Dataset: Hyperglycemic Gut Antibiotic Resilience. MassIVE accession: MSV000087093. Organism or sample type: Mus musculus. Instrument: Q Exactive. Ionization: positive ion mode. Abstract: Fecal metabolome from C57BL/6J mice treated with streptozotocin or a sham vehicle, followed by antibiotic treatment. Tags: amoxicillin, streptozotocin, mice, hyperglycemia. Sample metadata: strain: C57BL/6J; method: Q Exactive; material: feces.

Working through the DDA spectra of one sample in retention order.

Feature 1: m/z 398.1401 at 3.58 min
70.065 68 C4H8N+
84.081 44 C5H10N+
86.097 25 C5H12N+
107.049 47 C7H7O+
114.038 62 C5H8NS+
127.050 26 C5H7N2O2+
134.060 31 C8H8NO+
160.043 91 C6H10NO2S+
349.085 100 C16H17N2O5S+ loss of CH7NO
381.111 48 C17H21N2O6S+ loss of NH3
Result: Ion formula C17H24N3O6S+; adduct and structure open.
Possible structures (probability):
  COC(=O)C(NC(=O)C(N)c1ccc(O)cc1)C1NC(C(=O)O)C(C)(C)S1 as [M+H]+ 0.30
  COC1(NC(=O)COc2ccccc2)C(=O)N2C(C(=O)O)C(C)(C)SC21 as [M+NH4]+ 0.09
  not listed 0.61

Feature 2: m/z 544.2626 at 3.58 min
70.065 84 C4H8N+
84.045 59 C4H6NO+
86.097 100 C5H12N+
102.055 46 C4H8NO2+
116.071 37 C5H10NO2+
130.050 47 C5H8NO3+
141.066 31 C6H9N2O2+
187.072 62 C7H11N2O4+
316.114 31 C12H18N3O7+
429.198 56 C18H29N4O8+
Result: C23H38N5O10+; most likely C23H37N5O10 as [M+H]+. No structure assigned. Likely class: Carboxylic acids and derivatives.

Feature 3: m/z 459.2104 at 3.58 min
70.065 37 C4H8N+
84.081 12 C5H10N+
86.097 100 C5H12N+
88.039 16 C3H6NO2+
116.071 48 C5H10NO2+
182.050 27
208.029 31
231.062 12 C8H11N2O6+
327.087 17
344.145 11 C14H22N3O7+
Result: C19H31N4O9+; most likely C19H30N4O9 as [M+H]+. No structure assigned. Likely class: Polypeptides.
Possible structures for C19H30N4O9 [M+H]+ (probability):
  CC(C)CC(NC(=O)C(CC(=O)O)NC(=O)C(N)CC(=O)O)C(=O)N1CCCC1C(=O)O (in silico) 0.05
  CCC(C)C(NC(=O)C(CC(=O)O)NC(=O)C(N)CC(=O)O)C(=O)N1CCCC1C(=O)O (in silico) 0.05
  not listed 0.90

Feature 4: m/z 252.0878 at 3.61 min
70.065 2
89.039 8 C7H5+
117.034 27 C8H5O+
120.081 2
145.029 61 C9H5O2+
146.097 4
149.060 8 C9H9O2+
177.055 100 C10H9O3+ loss of C2H5NO2
206.116 3
Result: Ion formula C12H14NO5+; adduct and structure open.

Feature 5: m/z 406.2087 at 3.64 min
84.081 13
85.029 16 C4H5O2+
85.065 55 C5H9O+
131.086 34 C10H11+
145.102 15 C11H13+
149.096 31 C10H13O+
167.107 19 C10H15O2+
191.107 35 C12H15O2+
209.118 56 C12H17O3+
227.128 100 C12H19O4+
Result: Ion formula C18H32NO9+; adduct and structure open. Likely class: Fatty Acyls.

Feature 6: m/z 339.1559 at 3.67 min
84.081 19 C5H10N+
129.103 11 C6H13N2O+
141.066 32 C6H9N2O2+
151.039 100 C8H7O3+
177.055 6 C10H9O3+
189.124 13 C8H17N2O3+
195.077 15 C9H11N2O3+
213.087 14 C9H13N2O4+
234.113 11 C13H16NO3+
339.157 6 C16H23N2O6+ (precursor)
Result: C16H23N2O6+; most likely C16H22N2O6 as [M+H]+. No structure assigned. Likely class: Carboxylic acids and derivatives.
Possible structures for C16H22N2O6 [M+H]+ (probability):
  COc1cccc(C(=O)NCCCCC(NC(C)=O)C(=O)O)c1O (in silico) 0.06
  COc1cc(C(=O)NCCCCC(NC(C)=O)C(=O)O)ccc1O (in silico) 0.05
  COc1ccc(O)c(C(=O)NCCCCC(NC(C)=O)C(=O)O)c1 (in silico) 0.05
  not listed 0.84

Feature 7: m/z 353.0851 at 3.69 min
61.011 34 C2H5S+
70.065 9 C4H8N+
84.045 46 C4H6NO+
84.081 16 C5H10N+
88.022 28 C3H6NS+
120.081 10 C8H10N+
130.050 100 C5H8NO3+
134.027 37 C4H8NO2S+
172.061 14 C7H10NO4+
182.082 6 C9H12NO3+
Result: C12H21N2O6S2+; most likely C12H20N2O6S2 as [M+H]+. No structure assigned. Likely class: Carboxylic acids and derivatives.
Possible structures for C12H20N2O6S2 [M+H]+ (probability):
  CSCSCC(NC(=O)CCC(NC(C)=O)C(=O)O)C(=O)O (in silico) 0.17
  not listed 0.83

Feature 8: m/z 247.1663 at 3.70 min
56.050 16 C3H6N+
58.066 6 C3H8N+
74.060 85 C3H8NO+
84.045 10 C4H6NO+
86.097 100 C5H12N+
98.984 6
146.118 89 C7H16NO2+
187.145 24 C9H19N2O2+ loss of C2H4O2
229.155 7 C11H21N2O3+ loss of H2O
247.166 24 C11H23N2O4+ (precursor)
Result: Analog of Thr-Ile (CCC(C)C(NC(=O)C(N)C(C)O)C(=O)O); mass difference +14.0157, +CH2. So [M+H]+ of C11H22N2O4. Suggests one more CH2 (methylated form or homolog). Treat the relationship as a lead only.

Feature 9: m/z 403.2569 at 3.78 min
70.065 20 C4H8N+
72.081 31 C4H10N+
74.060 35 C3H8NO+
84.081 15 C5H10N+
86.097 100 C5H12N+
157.134 22 C8H17N2O+
173.129 15 C8H17N2O2+
185.129 14 C9H17N2O2+
201.124 16 C9H17N2O3+
219.134 28 C9H19N2O4+
Result: C18H35N4O6+; most likely C18H34N4O6 as [M+H]+. No structure assigned.

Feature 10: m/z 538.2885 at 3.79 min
69.034 24 C4H5O+
70.065 20
97.029 19 C5H5O2+
109.102 16 C8H13+
115.039 21 C5H7O3+
133.050 18 C5H9O4+
133.102 26 C10H13+
191.144 17 C13H19O+
209.154 100 C13H21O2+
227.165 19 C13H23O3+
Result: Ion formula C24H44NO12+; adduct and structure open.

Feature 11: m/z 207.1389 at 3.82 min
67.054 26 C5H7+
91.054 69 C7H7+
95.086 100 C7H11+
119.049 59 C8H7O+ loss of C5H12O
119.086 20 C9H11+ loss of C4H8O2
123.081 47 C8H11O+ loss of C5H8O
147.044 40
149.096 62 C10H13O+ loss of C3H6O
175.039 62
207.138 37 C13H19O2+ (precursor)
Result: Ion formula C13H19O2+; adduct and structure open.

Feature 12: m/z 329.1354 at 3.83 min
57.070 100 C4H9+
70.065 31 C4H8N+
86.097 17 C5H12N+
116.071 17 C5H10NO2+
125.035 36 C5H5N2O2+
139.051 17 C6H7N2O2+
155.046 25 C6H7N2O3+
179.046 55 C8H7N2O3+
191.045 45
209.056 50 C9H9N2O4+
Result: C14H21N2O7+; most likely C14H20N2O7 as [M+H]+. No structure assigned.

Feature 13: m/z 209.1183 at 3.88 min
79.054 53 C6H7+
93.070 39 C7H9+
107.086 60 C8H11+
121.065 46 C8H9O+ loss of C4H8O2
121.101 35 C9H13+ loss of C3H4O3
131.086 100 C10H11+ loss of C2H6O3
145.102 41 C11H13+ loss of CH2O2 + H2O
149.096 89 C10H13O+ loss of C2H4O2
191.107 47 C12H15O2+ loss of H2O
209.117 87 C12H17O3+ (precursor)
Result: Formula only (level 4): ion C12H17O3+; adduct uncertain.

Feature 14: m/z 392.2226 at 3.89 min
56.050 73 C3H6N+
70.065 34 C4H8N+
74.060 80 C3H8NO+
86.097 79 C5H12N+
116.071 38 C5H10NO2+
120.081 68 C8H10N+
169.134 62 C9H17N2O+
215.140 54 C10H19N2O3+
233.132 100 C10H21N2O2S+
261.127 53 C11H21N2O3S+
Result: C17H34N3O5S+; most likely C17H33N3O5S as [M+H]+. No structure assigned.

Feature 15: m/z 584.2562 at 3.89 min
70.065 44
84.081 25
137.097 46 C9H13O+
145.029 44 C9H5O2+
161.096 88 C11H13O+
165.091 80 C10H13O2+
177.055 100 C10H9O3+
207.102 69 C12H15O3+
225.113 59 C12H17O4+
387.165 35 C18H27O9+
Result: Ion formula C24H42NO15+; adduct and structure open.

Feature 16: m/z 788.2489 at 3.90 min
70.065 39
83.049 40 C5H7O+
84.081 19
85.029 100 C4H5O2+
86.097 16
111.044 25 C6H7O2+
127.039 21 C6H7O3+
141.019 54 C6H5O4+
157.050 15 C7H9O4+
261.061 47 C10H13O8+
Result: Ion formula C30H46NO23+; adduct and structure open.

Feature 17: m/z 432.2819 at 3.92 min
70.065 14
72.081 10
84.081 16
86.097 22
89.060 100 C4H9O2+
133.086 62 C6H13O3+
177.113 26 C8H17O4+
255.065 29
256.069 73
415.254 30 C18H39O10+ loss of NH3
Result: Ion formula C18H42NO10+; adduct and structure open. Likely class: Organooxygen compounds.

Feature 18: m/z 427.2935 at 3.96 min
70.065 100 C4H8N+
72.081 15 C4H10N+
84.081 11 C5H10N+
86.097 28 C5H12N+
116.071 6 C5H10NO2+
120.081 3
129.103 3
185.165 6 C10H21N2O+
213.159 2
215.139 77 C10H19N2O3+
Result: C21H39N4O5+; most likely C21H38N4O5 as [M+H]+. No structure assigned. Likely class: Polypeptides.
Possible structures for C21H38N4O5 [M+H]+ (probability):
  CC(C)CC(NC(=O)C(N)C(C)C)C(=O)N1CCCC1C(=O)NC(C(=O)O)C(C)C 0.15
  CCC(C)C(NC(=O)C(N)C(C)C)C(=O)N1CCCC1C(=O)NC(C(=O)O)C(C)C (in silico) 0.07
  not listed 0.78

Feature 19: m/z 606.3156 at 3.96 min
70.065 100 C4H8N+
72.081 14 C4H10N+
84.081 5 C5H10N+
86.097 8 C5H12N+
102.055 5 C4H8NO2+
136.076 49 C8H10NO+
215.139 81 C10H19N2O3+
265.118 9 C13H17N2O4+
293.113 15 C14H17N2O5+
314.208 6 C15H28N3O4+
Result: C29H44N5O9+; most likely C29H43N5O9 as [M+H]+. No structure assigned. Likely class: Polypeptides.
Possible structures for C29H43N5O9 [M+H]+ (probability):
  CC(C)C(NC(=O)C1CCCN1C(=O)C(NC(=O)C(CCC(=O)O)NC(=O)C(N)Cc1ccc(O)cc1)C(C)C)C(=O)O (in silico) 0.20
  not listed 0.80

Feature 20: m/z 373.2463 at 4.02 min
84.081 11 C5H10N+
86.097 100 C5H12N+
132.102 8 C6H14NO2+
143.118 14 C7H15N2O+
157.134 39 C8H17N2O+
181.050 8 C9H9O4+
185.129 27 C9H17N2O2+
189.124 20 C8H17N2O3+
197.117 5
242.150 8 C11H20N3O3+
Result: C17H33N4O5+; most likely C17H32N4O5 as [M+H]+. No structure assigned. Likely class: Polypeptides.
